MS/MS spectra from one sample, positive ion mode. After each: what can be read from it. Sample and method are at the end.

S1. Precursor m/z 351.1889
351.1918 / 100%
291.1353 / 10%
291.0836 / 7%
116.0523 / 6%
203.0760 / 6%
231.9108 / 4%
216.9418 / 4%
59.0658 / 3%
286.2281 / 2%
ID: Unassigned. Retention 0.5 min.

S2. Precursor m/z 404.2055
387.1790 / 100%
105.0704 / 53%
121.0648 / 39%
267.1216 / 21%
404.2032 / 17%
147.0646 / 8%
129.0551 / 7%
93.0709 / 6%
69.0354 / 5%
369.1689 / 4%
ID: Likely formula C22H26O6 ([M+NH4]+, ion C22H30NO6+). (p = 0.99). Retention 0.6 min.
Candidates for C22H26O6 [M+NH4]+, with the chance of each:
Cc1ccc(C2OC3COC(c4ccc(C)cc4)OC3C(C(O)CO)O2)cc1, p=0.47
Cc1cccc(C2OC3COC(c4cccc(C)c4)OC3C(C(O)CO)O2)c1, p=0.06
Cc1ccccc1C1OC2COC(c3ccccc3C)OC2C(C(O)CO)O1, p=0.05
Cc1ccc(C2OCC(C3OC(c4ccc(C)cc4)OC3C(O)CO)O2)cc1, p=0.04
something else, p=0.38
Assigned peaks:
404.2032: precursor
387.1790: C22H27O6+ loss of NH3
267.1216: C14H19O5+
147.0646: C6H11O4+
129.0551: C6H9O3+
121.0648: C8H9O+
105.0704: C8H9+

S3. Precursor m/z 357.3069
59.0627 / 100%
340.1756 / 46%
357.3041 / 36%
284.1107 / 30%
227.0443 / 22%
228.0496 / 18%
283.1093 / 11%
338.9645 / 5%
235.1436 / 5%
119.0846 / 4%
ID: Not annotated. Retention 1.1 min.

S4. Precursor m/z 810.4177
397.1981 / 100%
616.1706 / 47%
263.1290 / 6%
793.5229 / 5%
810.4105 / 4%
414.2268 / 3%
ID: Not annotated. Retention 1.3 min.

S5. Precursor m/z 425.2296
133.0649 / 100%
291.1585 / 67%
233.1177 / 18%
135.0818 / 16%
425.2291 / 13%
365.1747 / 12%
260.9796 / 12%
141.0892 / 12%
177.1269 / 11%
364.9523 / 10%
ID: Not annotated. Retention 1.3 min.

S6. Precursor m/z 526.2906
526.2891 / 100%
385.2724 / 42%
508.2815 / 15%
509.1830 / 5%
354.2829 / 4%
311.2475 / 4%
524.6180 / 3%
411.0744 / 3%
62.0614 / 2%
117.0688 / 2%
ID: lysophosphatidylethanolamine; LPE 22:6; C27H44NO7P; [M+H]+. Retention 1.4 min.
Assigned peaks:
526.2891: precursor
508.2815: C27H43NO6P+ loss of H2O
385.2724: C25H37O3+

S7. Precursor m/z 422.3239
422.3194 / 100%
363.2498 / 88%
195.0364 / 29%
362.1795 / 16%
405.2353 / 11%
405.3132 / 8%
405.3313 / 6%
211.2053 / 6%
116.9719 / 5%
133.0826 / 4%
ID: Unknown. Retention 1.5 min.

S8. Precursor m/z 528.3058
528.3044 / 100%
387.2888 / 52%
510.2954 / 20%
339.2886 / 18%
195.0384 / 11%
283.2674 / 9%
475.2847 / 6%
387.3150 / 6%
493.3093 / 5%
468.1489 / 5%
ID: Level 3: LPE 22:5 | C27H46NO7P | [M+H]+. Retention 1.5 min.
Assigned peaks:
528.3044: precursor
510.2954: C27H45NO6P+ loss of H2O
475.2847: C27H42NO4P+•
387.2888: C25H39O3+
339.2886: C21H39O3+

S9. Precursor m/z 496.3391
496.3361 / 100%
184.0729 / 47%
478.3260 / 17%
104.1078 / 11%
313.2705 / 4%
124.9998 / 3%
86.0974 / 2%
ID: LPC 16:0, C24H50NO7P, [M+H]+; lysophosphatidylcholine by its class-specific fragments. Branching and the place of the chain on the backbone are not determined. Retention 1.6 min.
Assigned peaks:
496.3361: precursor
478.3260: C24H49NO6P+ loss of H2O
184.0729: C5H15NO4P+
124.9998: C2H6O4P+
104.1078: C5H14NO+

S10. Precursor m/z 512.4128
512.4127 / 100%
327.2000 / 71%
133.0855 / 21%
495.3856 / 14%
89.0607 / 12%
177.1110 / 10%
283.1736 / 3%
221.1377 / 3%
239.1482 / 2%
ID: Likely formula C26H54O8 ([M+NH4]+, ion C26H58NO8+). Likely class: Organooxygen compounds. (p = 0.97). Retention 1.7 min.
Candidates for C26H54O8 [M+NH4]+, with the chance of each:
Dodecylheptaglycol, CCCCCCCCCCCCOCCOCCOCCOCCOCCOCCOCCO, p=0.18
CCCCCCCCCCC(C)OCCOCCOCCOCCOCCOCCOCCO (in silico), p=0.07
CCCCCCCC(CCCC)OCCOCCOCCOCCOCCOCCOCCO, p=0.06
something else, p=0.69
Assigned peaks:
512.4127: precursor
495.3856: C26H55O8+ loss of NH3
327.2000: C14H31O8+
283.1736: C12H27O7+
177.1110: C8H17O4+
133.0855: C6H13O3+

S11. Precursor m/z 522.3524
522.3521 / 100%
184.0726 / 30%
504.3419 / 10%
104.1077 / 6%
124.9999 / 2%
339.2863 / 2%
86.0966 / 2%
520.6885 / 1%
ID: [M+H]+ of LPC 18:1, C26H52NO7P (rule-based lipid annotation). Double-bond position and branching are not determined. Retention 1.8 min.
Assigned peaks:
522.3521: precursor
504.3419: C26H51NO6P+ loss of H2O
184.0726: C5H15NO4P+
124.9999: C2H6O4P+
104.1077: C5H14NO+
86.0966: C5H12N+

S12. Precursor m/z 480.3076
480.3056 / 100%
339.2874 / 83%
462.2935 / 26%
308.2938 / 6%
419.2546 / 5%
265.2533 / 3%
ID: Level 3: LPE 18:1 | C23H46NO7P | [M+H]+. The chain is known only by its carbons and double bonds. Retention 1.9 min.
Assigned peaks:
480.3056: precursor
419.2546: C21H40O6P+ loss of C2H7NO
339.2874: C21H39O3+
308.2938: C20H38NO+

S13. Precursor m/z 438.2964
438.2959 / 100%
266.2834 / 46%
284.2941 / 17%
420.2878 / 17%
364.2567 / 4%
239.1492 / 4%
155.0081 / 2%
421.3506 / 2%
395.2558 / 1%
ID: LPE O-16:1, C21H44NO6P, [M+H]+ (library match). Double-bond position and branching are not determined. Class: ether lysophosphatidylethanolamine. Retention 2.0 min.
Assigned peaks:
438.2959: precursor
420.2878: C21H43NO5P+ loss of H2O
284.2941: C18H38NO+
266.2834: C18H36N+

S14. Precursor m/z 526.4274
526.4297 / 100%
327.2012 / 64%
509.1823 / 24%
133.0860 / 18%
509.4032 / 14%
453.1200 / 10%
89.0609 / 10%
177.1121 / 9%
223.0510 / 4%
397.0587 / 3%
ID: Likely formula C27H56O8 ([M+NH4]+, ion C27H60NO8+). Likely class: Organooxygen compounds. (p = 0.92). Retention 2.1 min.
Assigned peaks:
526.4297: precursor
509.4032: C27H57O8+ loss of NH3
327.2012: C14H31O8+

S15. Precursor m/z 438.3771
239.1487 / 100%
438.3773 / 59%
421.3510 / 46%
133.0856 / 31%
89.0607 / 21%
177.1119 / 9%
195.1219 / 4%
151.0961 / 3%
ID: Likely formula C23H48O6 ([M+NH4]+, ion C23H52NO6+). Likely class: Organooxygen compounds. (p = 0.98). Retention 2.2 min.
Candidates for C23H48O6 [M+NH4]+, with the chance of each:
2-[2-[2-[2-(2-tridecoxyethoxy)ethoxy]ethoxy]ethoxy]ethanol, CCCCCCCCCCCCCOCCOCCOCCOCCOCCO, p=0.20
CCCCCCCCCCCC(C)OCCOCCOCCOCCOCCO (in silico), p=0.08
CC(C)CC(C)CCCC(C)CCOCCOCCOCCOCCOCCO, p=0.03
something else, p=0.69
Assigned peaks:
438.3773: precursor
421.3510: C23H49O6+ loss of NH3
239.1487: C10H23O6+

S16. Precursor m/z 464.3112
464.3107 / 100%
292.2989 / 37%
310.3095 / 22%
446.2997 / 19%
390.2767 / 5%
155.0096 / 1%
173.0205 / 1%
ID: Lipid LPE O-18:2 (C23H46NO6P, [M+H]+); chains and positions are not fixed. (p = 0.95). Retention 2.2 min.
Assigned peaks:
464.3107: precursor
446.2997: C23H45NO5P+ loss of H2O
390.2767: C20H41NO4P+ loss of C3H6O2
310.3095: C20H40NO+
292.2989: C20H38N+

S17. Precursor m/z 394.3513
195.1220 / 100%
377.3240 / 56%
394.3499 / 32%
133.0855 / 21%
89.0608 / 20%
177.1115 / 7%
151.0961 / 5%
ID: Likely formula C21H44O5 ([M+NH4]+, ion C21H48NO5+). Likely class: Organooxygen compounds. (p = 0.95). Retention 2.3 min.
Candidates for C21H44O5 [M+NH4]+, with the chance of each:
2-[2-[2-(2-tridecoxyethoxy)ethoxy]ethoxy]ethanol, CCCCCCCCCCCCCOCCOCCOCCOCCO, p=0.26
2-[2-[2-[2-(11-methyldodecoxy)ethoxy]ethoxy]ethoxy]ethanol, CC(C)CCCCCCCCCCOCCOCCOCCOCCO, p=0.03
something else, p=0.71
Assigned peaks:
394.3499: precursor
377.3240: C21H45O5+ loss of NH3
195.1220: C8H19O5+
151.0961: C6H15O4+

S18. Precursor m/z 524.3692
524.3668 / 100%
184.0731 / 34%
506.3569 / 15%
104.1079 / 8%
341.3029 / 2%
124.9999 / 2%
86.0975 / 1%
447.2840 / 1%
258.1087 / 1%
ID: LPC 18:0, C26H54NO7P, [M+H]+; lysophosphatidylcholine by its class-specific fragments. Retention 2.4 min.
Assigned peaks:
524.3668: precursor
506.3569: C26H53NO6P+ loss of H2O
341.3029: C21H41O3+
184.0731: C5H15NO4P+
124.9999: C2H6O4P+
104.1079: C5H14NO+

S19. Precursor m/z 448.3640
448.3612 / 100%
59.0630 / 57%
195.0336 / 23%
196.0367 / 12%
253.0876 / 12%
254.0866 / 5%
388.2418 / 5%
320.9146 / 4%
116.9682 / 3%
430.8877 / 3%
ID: No annotation. Retention 2.5 min.

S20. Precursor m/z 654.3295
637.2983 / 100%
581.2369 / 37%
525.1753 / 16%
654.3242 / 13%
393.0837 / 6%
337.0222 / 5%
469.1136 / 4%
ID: Unknown. Retention 2.6 min.

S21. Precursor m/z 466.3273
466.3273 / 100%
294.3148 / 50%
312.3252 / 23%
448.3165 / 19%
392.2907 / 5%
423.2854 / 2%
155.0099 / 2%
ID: Likely formula C23H48NO6P ([M+H]+, ion C23H49NO6P+). Likely class: Glycerophospholipids. (p = 0.98). Retention 2.9 min.
Assigned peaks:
466.3273: precursor
448.3165: C23H47NO5P+ loss of H2O
392.2907: C20H43NO4P+ loss of C3H6O2
312.3252: C20H42NO+
294.3148: C20H40N+

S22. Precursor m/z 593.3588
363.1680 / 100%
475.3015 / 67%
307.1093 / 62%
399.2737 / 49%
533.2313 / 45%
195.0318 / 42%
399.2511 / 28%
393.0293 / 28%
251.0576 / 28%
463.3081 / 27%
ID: Not annotated. Retention 3.3 min.

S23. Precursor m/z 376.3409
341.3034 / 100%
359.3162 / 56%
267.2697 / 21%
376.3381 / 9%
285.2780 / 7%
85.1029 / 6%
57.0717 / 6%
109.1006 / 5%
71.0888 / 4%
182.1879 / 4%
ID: Likely formula C21H42O4 ([M+NH4]+, ion C21H46NO4+). Likely class: Glycerolipids. (p = 0.99). Retention 3.8 min.
Assigned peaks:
376.3381: precursor
359.3162: C21H43O4+ loss of NH3
341.3034: C21H41O3+ loss of H2O + NH3
285.2780: C18H37O2+ loss of C3H9NO2
267.2697: C18H35O+
109.1006: C8H13+

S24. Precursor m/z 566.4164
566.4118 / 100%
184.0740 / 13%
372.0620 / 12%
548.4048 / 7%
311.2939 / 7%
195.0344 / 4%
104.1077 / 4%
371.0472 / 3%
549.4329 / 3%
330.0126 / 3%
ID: [M+H]+ of LPC 21:0, C29H60NO7P (rule-based lipid annotation). Retention 3.8 min.
Assigned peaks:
566.4118: precursor
548.4048: C29H59NO6P+ loss of H2O
311.2939: C20H39O2+
184.0740: C5H15NO4P+
104.1077: C5H14NO+

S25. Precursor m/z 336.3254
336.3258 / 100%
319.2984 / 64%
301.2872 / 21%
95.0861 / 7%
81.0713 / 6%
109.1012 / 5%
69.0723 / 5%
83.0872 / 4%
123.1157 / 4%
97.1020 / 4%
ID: The ion is C22H42NO+. (p = 0.99). Retention 3.9 min.
Assigned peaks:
336.3258: precursor
319.2984: C22H39O+ loss of NH3
301.2872: C22H37+ loss of H2O + NH3
123.1157: C9H15+
109.1012: C8H13+
97.1020: C7H13+
95.0861: C7H11+

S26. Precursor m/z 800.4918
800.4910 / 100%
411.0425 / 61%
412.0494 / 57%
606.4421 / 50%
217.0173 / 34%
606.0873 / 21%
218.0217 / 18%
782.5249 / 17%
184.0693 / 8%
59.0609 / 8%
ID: Unassigned. Retention 4.3 min.

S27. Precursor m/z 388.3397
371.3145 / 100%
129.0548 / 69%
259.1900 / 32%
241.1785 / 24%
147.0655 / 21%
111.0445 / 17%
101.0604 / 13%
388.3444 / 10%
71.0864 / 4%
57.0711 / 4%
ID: The ion is C22H46NO4+. Likely class: Fatty Acyls. (p = 1.00). Retention 4.3 min.
Assigned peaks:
388.3444: precursor
371.3145: C22H43O4+ loss of NH3
259.1900: C14H27O4+
147.0655: C6H11O4+
129.0548: C6H9O3+
111.0445: C6H7O2+
101.0604: C5H9O2+
71.0864: C5H11+

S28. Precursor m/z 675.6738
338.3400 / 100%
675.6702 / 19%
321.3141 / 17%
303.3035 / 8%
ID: The ion is C44H87N2O2+. Likely class: Fatty Acyls. (p = 0.98). Retention 4.5 min.
Assigned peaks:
675.6702: precursor
338.3400: C22H44NO+
321.3141: C22H41O+
303.3035: C22H39+

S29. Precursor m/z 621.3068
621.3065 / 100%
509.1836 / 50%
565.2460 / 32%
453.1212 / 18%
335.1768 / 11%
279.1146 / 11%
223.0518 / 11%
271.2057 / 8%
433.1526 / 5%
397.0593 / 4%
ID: Likely formula C33H50O7P2 ([M+H]+, ion C33H51O7P2+). Likely class: Benzene and substituted derivatives. (p = 0.95). Retention 4.7 min.
Candidates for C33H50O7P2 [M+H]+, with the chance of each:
CC(C)(C)c1ccc(OP2OCC3(CO2)COP(=O)(Oc2ccc(C(C)(C)C)cc2C(C)(C)C)OC3)c(C(C)(C)C)c1, p=0.30
CC(C)(C)c1ccc(OP2(=O)OCC3(CO2)COP(=O)(c2ccc(C(C)(C)C)cc2C(C)(C)C)OC3)c(C(C)(C)C)c1 (in silico), p=0.04
something else, p=0.66
Assigned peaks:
621.3065: precursor
565.2460: C29H43O7P2+ loss of C4H8
509.1836: C25H35O7P2+
453.1212: C21H27O7P2+
433.1526: C19H31O7P2+
397.0593: C17H19O7P2+
335.1768: C19H28O3P+
279.1146: C15H20O3P+
271.2057: C19H27O+
223.0518: C11H12O3P+

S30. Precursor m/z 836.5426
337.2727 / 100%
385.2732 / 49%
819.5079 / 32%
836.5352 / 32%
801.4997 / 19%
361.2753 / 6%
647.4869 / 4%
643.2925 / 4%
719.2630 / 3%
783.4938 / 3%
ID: Likely formula C46H75O10P ([M+NH4]+, ion C46H79NO10P+). Likely class: Glycerophospholipids. (p = 0.97). Retention 4.8 min.
Assigned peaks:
836.5352: precursor
647.4869: C39H67O7+
361.2753: C23H37O3+
337.2727: C21H37O3+

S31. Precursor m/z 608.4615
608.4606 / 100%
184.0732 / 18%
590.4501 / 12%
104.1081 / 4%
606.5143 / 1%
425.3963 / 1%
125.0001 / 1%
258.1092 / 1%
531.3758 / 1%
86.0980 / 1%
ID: Fragments are those of a lysophosphatidylcholine. Mass fits LPC 24:0, C32H66NO7P, as [M+H]+. Retention 5.1 min.
Assigned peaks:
608.4606: precursor
590.4501: C32H65NO6P+ loss of H2O
425.3963: C27H53O3+
184.0732: C5H15NO4P+
125.0001: C2H6O4P+

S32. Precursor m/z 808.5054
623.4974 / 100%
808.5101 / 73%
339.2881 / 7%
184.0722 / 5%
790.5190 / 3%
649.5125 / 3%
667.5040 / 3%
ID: phosphatidylserine; PS 38:6; C44H74NO10P; [M+H]+. Only the total of carbons and double bonds is known. Retention 5.2 min.
Assigned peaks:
808.5101: precursor
339.2881: C21H39O3+

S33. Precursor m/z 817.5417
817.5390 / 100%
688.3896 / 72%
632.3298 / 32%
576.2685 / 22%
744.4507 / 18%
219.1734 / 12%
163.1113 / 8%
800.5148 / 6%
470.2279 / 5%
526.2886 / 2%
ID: No confident match or formula. Retention 5.2 min.

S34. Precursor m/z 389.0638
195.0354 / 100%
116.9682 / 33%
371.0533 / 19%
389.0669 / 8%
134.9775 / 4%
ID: Not annotated. Retention 5.3 min.

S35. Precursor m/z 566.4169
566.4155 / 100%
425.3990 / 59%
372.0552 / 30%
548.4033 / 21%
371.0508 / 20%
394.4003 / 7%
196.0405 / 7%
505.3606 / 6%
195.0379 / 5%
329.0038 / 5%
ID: Fragments are those of a lysophosphatidylethanolamine. Mass fits LPE 24:0, C29H60NO7P, as [M+H]+. Retention 5.3 min.
Assigned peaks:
566.4155: precursor
425.3990: C27H53O3+

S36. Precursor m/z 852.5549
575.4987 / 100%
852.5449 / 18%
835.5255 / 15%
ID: Fragments are those of a phosphatidylinositol. Mass fits PI 34:2, C43H79O13P, as [M+NH4]+. Sum composition; the individual chains are not resolved. Retention 5.4 min.

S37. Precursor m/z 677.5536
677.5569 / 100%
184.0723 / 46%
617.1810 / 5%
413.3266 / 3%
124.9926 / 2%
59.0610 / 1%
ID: SM 32:0;O2, C37H77N2O6P, [M+H]+; sphingomyelin by its class-specific fragments. Retention 5.5 min.
Assigned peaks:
677.5569: precursor
184.0723: C5H15NO4P+

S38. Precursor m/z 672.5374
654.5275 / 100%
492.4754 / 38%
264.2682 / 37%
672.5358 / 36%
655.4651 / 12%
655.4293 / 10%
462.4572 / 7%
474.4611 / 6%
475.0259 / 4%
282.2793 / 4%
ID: HexCer 18:1;O2/14:0, C38H73NO8, [M+H]+; hexosylceramide by its class-specific fragments. Retention 5.5 min.
Assigned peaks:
672.5358: precursor
654.5275: C38H72NO7+ loss of H2O
492.4754: C32H62NO2+
282.2793: C18H36NO+
264.2682: C18H34N+

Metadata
Run type: pooled QC
Method: positive ion mode
Dataset: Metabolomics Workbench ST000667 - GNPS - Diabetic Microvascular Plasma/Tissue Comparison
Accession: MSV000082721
